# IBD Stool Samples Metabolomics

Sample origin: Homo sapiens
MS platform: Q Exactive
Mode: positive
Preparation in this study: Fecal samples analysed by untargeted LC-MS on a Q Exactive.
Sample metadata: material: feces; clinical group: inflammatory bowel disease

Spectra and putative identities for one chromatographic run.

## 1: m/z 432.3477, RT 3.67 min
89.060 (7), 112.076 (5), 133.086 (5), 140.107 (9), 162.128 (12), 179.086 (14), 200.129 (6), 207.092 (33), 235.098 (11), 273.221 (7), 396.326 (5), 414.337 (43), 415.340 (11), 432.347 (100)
C27H46NO3+; most likely C27H45NO3 as [M+H]+. No structure assigned. Class: Steroids and steroid derivatives.
Structure candidates for C27H45NO3 [M+H]+, most likely first: CC1CNC2C(C)C3C(CC4C5CCC6CC(O)CCC6(C)C5CCC43C)OC2(O)C1, p=0.08; Peimine, CC1CCC2N(C1)CC1C3CC4C(CC(O)C5CC(O)CCC54C)C3CCC1C2(C)O, p=0.04; not listed, p=0.88
Assigned peaks: 112.076: C6H10NO+; 140.107: C8H14NO+; 162.128: C11H16N+; 179.086: C14H11+; 200.129: C10H18NO3+; 273.221: C19H29O+; 396.326: C27H42NO+ (2 H2O lost); 414.337: C27H44NO2+ (H2O lost); 432.347: C27H46NO3+ precursor

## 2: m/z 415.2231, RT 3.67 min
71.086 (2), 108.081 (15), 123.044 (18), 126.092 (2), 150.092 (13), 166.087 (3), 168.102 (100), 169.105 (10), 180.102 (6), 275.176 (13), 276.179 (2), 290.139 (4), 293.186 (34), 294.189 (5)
Composition C23H31N2O5+; not identified further.
Assigned peaks: 108.081: C7H10N+; 123.044: C7H7O2+; 150.092: C9H12NO+; 168.102: C9H14NO2+; 180.102: C10H14NO2+; 275.176: C16H23N2O2+; 290.139: C16H20NO4+; 293.186: C16H25N2O3+

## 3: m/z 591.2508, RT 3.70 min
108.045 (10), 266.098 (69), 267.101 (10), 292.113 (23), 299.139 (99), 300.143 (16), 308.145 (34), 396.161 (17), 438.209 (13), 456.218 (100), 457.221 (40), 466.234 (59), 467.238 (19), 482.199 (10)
C33H36FN2O7+; most likely C33H35FN2O7 as [M+H]+. No structure assigned. Class: Pyrroles.
Assigned peaks: 108.045: C6H6NO+; 299.139: C17H19N2O3+; 466.234: C28H34O6+•

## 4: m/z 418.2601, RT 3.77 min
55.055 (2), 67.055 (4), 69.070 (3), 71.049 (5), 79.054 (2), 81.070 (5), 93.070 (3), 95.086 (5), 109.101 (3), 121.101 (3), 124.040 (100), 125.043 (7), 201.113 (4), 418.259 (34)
Formula only (level 4): C24H35NO5, [M+H]+.
Assigned peaks: 71.049: C4H7O+; 81.070: C6H9+; 95.086: C7H11+; 124.040: C6H6NO2+; 418.259: C24H36NO5+ precursor

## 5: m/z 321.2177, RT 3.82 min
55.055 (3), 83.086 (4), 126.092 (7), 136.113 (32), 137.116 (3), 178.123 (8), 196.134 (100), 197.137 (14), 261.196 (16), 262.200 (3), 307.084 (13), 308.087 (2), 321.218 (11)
Ion formula probably C18H29N2O3+.
Assigned peaks: 83.086: C6H11+; 126.092: C7H12NO+; 136.113: C9H14N+; 178.123: C11H16NO+; 196.134: C11H18NO2+; 261.196: C16H25N2O+ (C2H4O2 lost); 321.218: C18H29N2O3+ precursor

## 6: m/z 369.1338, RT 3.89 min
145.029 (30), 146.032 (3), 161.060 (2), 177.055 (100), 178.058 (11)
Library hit: curcumin; C21H20O6; [M+H]+; O(C)c1cc(C=CC(=O)CC(=O)C=Cc2ccc(O)c(OC)c2)ccc1O.
Assigned peaks: 145.029: C9H5O2+; 161.060: C10H9O2+; 177.055: C10H9O3+ feruloyl acylium

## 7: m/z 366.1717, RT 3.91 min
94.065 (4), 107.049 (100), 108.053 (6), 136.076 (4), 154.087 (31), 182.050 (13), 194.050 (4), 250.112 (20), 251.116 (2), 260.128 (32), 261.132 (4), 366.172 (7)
Composition C22H24NO4+; not identified further.
Assigned peaks: 94.065: C6H8N+; 107.049: C7H7O+; 136.076: C8H10NO+; 154.087: C8H12NO2+; 260.128: C15H18NO3+; 366.172: C22H24NO4+ precursor

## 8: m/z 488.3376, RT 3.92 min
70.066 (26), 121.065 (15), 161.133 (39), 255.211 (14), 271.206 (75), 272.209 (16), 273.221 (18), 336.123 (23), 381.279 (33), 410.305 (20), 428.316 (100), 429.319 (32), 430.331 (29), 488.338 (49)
Composition C29H46NO5+; not identified further. Class: Steroids and steroid derivatives.
Assigned peaks: 70.066: C4H8N+; 121.065: C8H9O+; 161.133: C12H17+; 255.211: C19H27+; 271.206: C19H27O+; 273.221: C19H29O+; 381.279: C26H37O2+; 410.305: C27H40NO2+ (C2H6O3 lost); 428.316: C27H42NO3+ (C2H4O2 lost); 430.331: C27H44NO3+ (C2H2O2 lost); 488.338: C29H46NO5+ precursor

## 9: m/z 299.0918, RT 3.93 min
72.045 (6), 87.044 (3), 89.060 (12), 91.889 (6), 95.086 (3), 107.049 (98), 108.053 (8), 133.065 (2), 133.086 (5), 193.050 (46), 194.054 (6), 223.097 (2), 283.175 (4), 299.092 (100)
C17H15O5+; most likely C17H14O5 as [M+H]+. No structure assigned. Class: Benzopyrans.
Assigned peaks: 107.049: C7H7O+; 193.050: C10H9O4+; 299.092: C17H15O5+ precursor

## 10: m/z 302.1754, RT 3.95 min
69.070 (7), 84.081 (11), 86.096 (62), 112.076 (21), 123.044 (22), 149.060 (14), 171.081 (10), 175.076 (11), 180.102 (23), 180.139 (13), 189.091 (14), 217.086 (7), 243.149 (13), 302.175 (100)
C18H24NO3+; most likely C18H23NO3 as [M+H]+. No structure assigned.
Structure candidates for C18H23NO3 [M+H]+, most likely first: O=C(C=CC=CCCc1ccc(O)c(O)c1)N1CCCCC1 (in silico), p=0.22; not listed, p=0.78
Assigned peaks: 69.070: C5H9+; 84.081: C5H10N+; 86.096: C5H12N+; 112.076: C6H10NO+; 123.044: C7H7O2+; 149.060: C9H9O2+; 171.081: C12H11O+; 175.076: C11H11O2+; 180.102: C10H14NO2+; 180.139: C11H18NO+; 189.091: C12H13O2+; 217.086: C13H13O3+ (C5H11N lost); 302.175: C18H24NO3+ precursor

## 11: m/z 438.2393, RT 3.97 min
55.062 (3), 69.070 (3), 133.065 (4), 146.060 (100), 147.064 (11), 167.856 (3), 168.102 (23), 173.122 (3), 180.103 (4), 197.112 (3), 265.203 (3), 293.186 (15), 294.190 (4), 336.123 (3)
Composition C25H32N3O4+; not identified further.
Assigned peaks: 133.065: C9H9O+; 146.060: C9H8NO+; 168.102: C9H14NO2+; 180.103: C10H14NO2+; 293.186: C16H25N2O3+

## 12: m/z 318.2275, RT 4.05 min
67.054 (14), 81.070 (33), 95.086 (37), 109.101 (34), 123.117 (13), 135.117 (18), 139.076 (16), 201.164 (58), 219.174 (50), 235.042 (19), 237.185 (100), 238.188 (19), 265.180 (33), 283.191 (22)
C16H32NO5+; most likely C16H28O5 as [M+NH4]+. No structure assigned.
Assigned peaks: 67.054: C5H7+; 81.070: C6H9+; 95.086: C7H11+; 109.101: C8H13+; 123.117: C9H15+; 135.117: C10H15+; 139.076: C8H11O2+; 201.164: C15H21+; 219.174: C15H23O+ (CH9NO4 lost); 237.185: C15H25O2+ (CH7NO3 lost); 265.180: C16H25O3+ (2 H2O + NH3 lost); 283.191: C16H27O4+ (H2O + NH3 lost)

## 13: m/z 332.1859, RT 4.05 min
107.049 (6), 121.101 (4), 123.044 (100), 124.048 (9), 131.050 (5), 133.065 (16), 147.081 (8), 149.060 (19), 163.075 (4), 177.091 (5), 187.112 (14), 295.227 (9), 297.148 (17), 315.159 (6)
C19H26NO4+; most likely C19H22O4 as [M+NH4]+. No structure assigned.
Structure candidates for C19H22O4 [M+NH4]+, most likely first: Oc1ccc(C=CCCC(O)CCc2ccc(O)c(O)c2)cc1, p=0.08; O=C(CCCCc1ccc(O)c(O)c1)CCc1cccc(O)c1 (in silico), p=0.07; O=C(CCCCc1cccc(O)c1)CCc1ccc(O)c(O)c1 (in silico), p=0.03; not listed, p=0.82
Assigned peaks: 107.049: C7H7O+; 121.101: C9H13+; 123.044: C7H7O2+; 131.050: C9H7O+; 133.065: C9H9O+; 147.081: C10H11O+; 149.060: C9H9O2+; 177.091: C11H13O2+; 187.112: C13H15O+; 297.148: C19H21O3+ (H2O + NH3 lost); 315.159: C19H23O4+ (NH3 lost)

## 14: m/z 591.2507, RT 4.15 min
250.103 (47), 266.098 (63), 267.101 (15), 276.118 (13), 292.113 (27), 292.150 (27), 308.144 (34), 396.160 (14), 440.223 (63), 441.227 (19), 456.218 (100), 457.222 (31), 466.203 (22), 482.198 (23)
C33H36FN2O7+; most likely C33H35FN2O7 as [M+H]+. No structure assigned. Class: Pyrroles.
Assigned peaks: 250.103: C17H13FN+; 276.118: C19H15FN+; 292.150: C20H19FN+

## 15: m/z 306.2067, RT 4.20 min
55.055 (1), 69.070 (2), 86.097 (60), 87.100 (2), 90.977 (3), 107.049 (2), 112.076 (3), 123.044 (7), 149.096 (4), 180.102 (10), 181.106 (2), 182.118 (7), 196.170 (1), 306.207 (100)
C18H28NO3+; most likely C18H27NO3 as [M+H]+. No structure assigned.
Structure candidates for C18H27NO3 [M+H]+, most likely first: O=C(CCCCCCc1ccc(O)c(O)c1)N1CCCCC1 (in silico), p=0.23; not listed, p=0.77
Assigned peaks: 86.097: C5H12N+; 112.076: C6H10NO+; 123.044: C7H7O2+; 149.096: C10H13O+; 180.102: C10H14NO2+; 182.118: C10H16NO2+; 306.207: C18H28NO3+ precursor

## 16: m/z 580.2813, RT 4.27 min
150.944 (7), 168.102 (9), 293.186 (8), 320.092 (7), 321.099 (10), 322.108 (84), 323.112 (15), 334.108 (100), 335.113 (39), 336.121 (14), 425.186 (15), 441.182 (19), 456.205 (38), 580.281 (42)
Composition C35H38N3O5+; not identified further.
Assigned peaks: 168.102: C9H14NO2+; 293.186: C16H25N2O3+; 320.092: C19H14NO4+; 321.099: C19H15NO4+•; 322.108: C19H16NO4+; 334.108: C20H16NO4+; 425.186: C27H25N2O3+; 441.182: C27H25N2O4+; 456.205: C28H28N2O4+•; 580.281: C35H38N3O5+ precursor

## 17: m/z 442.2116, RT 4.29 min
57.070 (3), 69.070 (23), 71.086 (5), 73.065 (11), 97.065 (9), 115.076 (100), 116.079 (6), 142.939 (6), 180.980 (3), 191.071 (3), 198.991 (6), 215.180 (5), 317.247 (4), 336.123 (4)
C18H36NO9S+; most likely C18H32O9S as [M+NH4]+. No structure assigned.
Assigned peaks: 69.070: C5H9+; 71.086: C5H11+; 73.065: C4H9O+; 97.065: C6H9O+; 115.076: C6H11O2+; 198.991: C4H7O7S+; 215.180: C16H23+

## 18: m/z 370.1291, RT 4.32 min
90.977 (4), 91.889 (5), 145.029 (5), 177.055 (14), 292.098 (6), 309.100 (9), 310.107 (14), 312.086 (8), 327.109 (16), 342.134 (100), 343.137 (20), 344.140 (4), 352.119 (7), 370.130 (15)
C20H20NO6+; most likely C20H19NO6 as [M+H]+. No structure assigned.
Structure candidates for C20H19NO6 [M+H]+, most likely first: COc1ccc(C=C2c3cc4c(cc3CCN2C=O)OCO4)c(O)c1OC, p=0.08; COc1c(O)ccc(-c2ccc3cc(O)c(O)cc3c2N(C)C=O)c1OC (in silico), p=0.04; not listed, p=0.88
Assigned peaks: 145.029: C9H5O2+; 177.055: C10H9O3+; 292.098: C18H14NO3+ (C2H6O3 lost); 310.107: C18H16NO4+ (C2H4O2 lost); 312.086: C17H14NO5+ (C3H6O lost); 342.134: C19H20NO5+ (CO lost); 352.119: C20H18NO5+ (H2O lost); 370.130: C20H20NO6+ precursor

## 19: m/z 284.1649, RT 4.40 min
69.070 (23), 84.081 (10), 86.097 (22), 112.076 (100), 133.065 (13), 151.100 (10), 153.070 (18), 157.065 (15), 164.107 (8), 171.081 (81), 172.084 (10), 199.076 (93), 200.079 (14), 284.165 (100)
C18H22NO2+; most likely C18H21NO2 as [M+H]+. No structure assigned.
Structure candidates for C18H21NO2 [M+H]+, most likely first: O=C(C=CC=CC=Cc1ccc(O)cc1)N1CCCCC1 (in silico), p=0.14; not listed, p=0.86
Assigned peaks: 69.070: C5H9+; 84.081: C5H10N+; 86.097: C5H12N+; 112.076: C6H10NO+; 133.065: C9H9O+; 153.070: C12H9+; 157.065: C11H9O+; 164.107: C10H14NO+; 171.081: C12H11O+; 199.076: C13H11O2+ (C5H11N lost); 284.165: C18H22NO2+ precursor

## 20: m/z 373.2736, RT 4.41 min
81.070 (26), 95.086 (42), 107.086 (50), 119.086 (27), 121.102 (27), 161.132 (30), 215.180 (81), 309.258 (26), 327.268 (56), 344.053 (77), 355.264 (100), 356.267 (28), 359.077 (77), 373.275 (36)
Composition C24H37O3+; not identified further. Class: Steroids and steroid derivatives.
Assigned peaks: 81.070: C6H9+; 95.086: C7H11+; 107.086: C8H11+; 119.086: C9H11+; 121.102: C9H13+; 161.132: C12H17+; 215.180: C16H23+; 309.258: C23H33+ (CH2O2 + H2O lost); 327.268: C23H35O+ (CH2O2 lost); 355.264: C24H35O2+ (H2O lost); 373.275: C24H37O3+ precursor

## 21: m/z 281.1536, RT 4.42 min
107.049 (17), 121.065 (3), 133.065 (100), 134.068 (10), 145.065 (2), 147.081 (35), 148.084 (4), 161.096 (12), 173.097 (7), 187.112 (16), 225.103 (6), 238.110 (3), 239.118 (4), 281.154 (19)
Composition C19H21O2+; not identified further.
Assigned peaks: 107.049: C7H7O+; 133.065: C9H9O+; 147.081: C10H11O+; 161.096: C11H13O+; 173.097: C12H13O+; 187.112: C13H15O+ (C6H6O lost); 281.154: C19H21O2+ precursor

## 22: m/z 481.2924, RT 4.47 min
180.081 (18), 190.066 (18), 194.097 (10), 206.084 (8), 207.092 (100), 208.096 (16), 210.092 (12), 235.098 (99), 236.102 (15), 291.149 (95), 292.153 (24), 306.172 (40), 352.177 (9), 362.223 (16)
C26H37N6O3+; most likely C26H33N5O3 as [M+NH4]+. No structure assigned. Class: Carboxylic acids and derivatives.
Structure candidates for C26H33N5O3 [M+NH4]+, most likely first: CCCCC(=O)N(Cc1ccc(-c2ccccc2-c2nn[nH]n2)cc1)C(C(=O)OCC)C(C)C, p=0.48; CCCCC(=O)N(Cc1ccc(-c2ccccc2-c2nn[nH]n2)cc1)C(CCC)C(=O)OCC, p=0.03; not listed, p=0.49
Assigned peaks: 180.081: C13H10N+; 190.066: C14H8N+; 194.097: C14H12N+; 207.092: C14H11N2+; 210.092: C14H12NO+; 235.098: C14H11N4+; 291.149: C19H19N2O+; 306.172: C18H20N5+; 352.177: C19H22N5O2+; 362.223: C23H28N3O+

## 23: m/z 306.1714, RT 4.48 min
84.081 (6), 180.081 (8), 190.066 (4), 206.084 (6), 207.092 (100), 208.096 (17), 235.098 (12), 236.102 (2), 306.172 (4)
Ion formula probably C18H20N5+. Class: Benzene and substituted derivatives. May be an in-source fragment of 22.
Assigned peaks: 84.081: C5H10N+; 180.081: C13H10N+; 190.066: C14H8N+; 207.092: C14H11N2+ (C4H9N3 lost); 235.098: C14H11N4+ (C4H9N lost); 306.172: C18H20N5+ precursor

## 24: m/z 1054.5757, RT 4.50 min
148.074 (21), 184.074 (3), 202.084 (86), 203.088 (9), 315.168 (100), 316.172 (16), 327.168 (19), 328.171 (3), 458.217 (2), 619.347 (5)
Unassigned.

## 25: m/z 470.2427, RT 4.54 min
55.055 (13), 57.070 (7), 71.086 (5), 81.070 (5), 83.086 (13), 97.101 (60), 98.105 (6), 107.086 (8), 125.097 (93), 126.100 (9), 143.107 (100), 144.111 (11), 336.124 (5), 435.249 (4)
C20H40NO9S+; most likely C20H36O9S as [M+NH4]+. No structure assigned. Class: Fatty Acyls.
Assigned peaks: 55.055: C4H7+; 57.070: C4H9+; 71.086: C5H11+; 81.070: C6H9+; 83.086: C6H11+; 97.101: C7H13+; 107.086: C8H11+; 125.097: C8H13O+; 143.107: C8H15O2+

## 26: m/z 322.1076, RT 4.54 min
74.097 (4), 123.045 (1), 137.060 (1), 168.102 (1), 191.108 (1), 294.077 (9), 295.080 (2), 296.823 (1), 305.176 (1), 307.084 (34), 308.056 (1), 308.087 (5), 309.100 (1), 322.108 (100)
Composition C19H16NO4+; not identified further.
Assigned peaks: 294.077: C17H12NO4+ (C2H4 lost); 307.084: C18H13NO4+•; 322.108: C19H16NO4+ precursor

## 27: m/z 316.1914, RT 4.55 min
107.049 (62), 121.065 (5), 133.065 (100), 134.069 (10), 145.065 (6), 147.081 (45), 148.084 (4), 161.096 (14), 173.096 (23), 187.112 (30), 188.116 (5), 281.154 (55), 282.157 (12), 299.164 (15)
Composition C19H26NO3+; not identified further.
Assigned peaks: 107.049: C7H7O+; 121.065: C8H9O+; 133.065: C9H9O+; 145.065: C10H9O+; 147.081: C10H11O+; 161.096: C11H13O+; 173.096: C12H13O+; 187.112: C13H15O+; 281.154: C19H21O2+ (H2O + NH3 lost); 299.164: C19H23O3+ (NH3 lost)

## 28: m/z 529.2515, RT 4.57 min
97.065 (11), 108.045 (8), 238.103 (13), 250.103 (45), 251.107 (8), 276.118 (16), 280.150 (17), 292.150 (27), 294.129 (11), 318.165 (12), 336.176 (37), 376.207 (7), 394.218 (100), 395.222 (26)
C32H34FN2O4+; most likely C32H33FN2O4 as [M+H]+. No structure assigned. Class: Pyrroles.
Structure candidates for C32H33FN2O4 [M+H]+, most likely first: CC(=O)CC(O)CCn1c(-c2ccc(F)cc2)c(-c2ccccc2)c(C(=O)Nc2ccccc2O)c1C(C)C (in silico), p=0.15; CC(=O)CC(O)CCn1c(-c2ccc(F)cc2)c(-c2ccccc2)c(C(=O)Nc2ccc(O)cc2)c1C(C)C (in silico), p=0.06; not listed, p=0.79
Assigned peaks: 97.065: C6H9O+; 108.045: C6H6NO+; 238.103: C16H13FN+; 250.103: C17H13FN+; 276.118: C19H15FN+; 280.150: C19H19FN+; 292.150: C20H19FN+; 318.165: C22H21FN+

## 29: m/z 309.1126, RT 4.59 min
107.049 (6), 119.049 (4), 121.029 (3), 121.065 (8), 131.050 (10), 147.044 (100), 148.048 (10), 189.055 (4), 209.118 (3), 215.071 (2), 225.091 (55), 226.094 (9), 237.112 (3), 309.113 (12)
C19H16O4, seen as [M+H]+. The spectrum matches Bisdemethoxycurcumin, O=C(C=Cc1ccc(O)cc1)CC(=O)C=Cc1ccc(O)cc1 (MSI level 2). The isomer 5-hydroxy-1,7-bis(4-hydroxyphenyl)hepta-1,4,6-trien-3-one (O=C(C=Cc1ccc(O)cc1)C=C(O)C=Cc1ccc(O)cc1) fits about as well.
Assigned peaks: 107.049: C7H7O+; 119.049: C8H7O+; 121.029: C7H5O2+; 121.065: C8H9O+; 131.050: C9H7O+; 147.044: C9H7O2+; 189.055: C11H9O3+; 215.071: C13H11O3+ (C6H6O lost); 225.091: C15H13O2+ (C4H4O2 lost); 309.113: C19H17O4+ precursor

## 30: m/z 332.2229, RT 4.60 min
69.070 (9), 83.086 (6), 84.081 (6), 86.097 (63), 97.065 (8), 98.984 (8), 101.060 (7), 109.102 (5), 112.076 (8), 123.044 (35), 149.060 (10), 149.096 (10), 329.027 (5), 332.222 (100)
Composition C20H30NO3+; not identified further.
Assigned peaks: 69.070: C5H9+; 83.086: C6H11+; 84.081: C5H10N+; 86.097: C5H12N+; 97.065: C6H9O+; 101.060: C5H9O2+; 109.102: C8H13+; 112.076: C6H10NO+; 123.044: C7H7O2+; 149.060: C9H9O2+; 149.096: C10H13O+; 332.222: C20H30NO3+ precursor
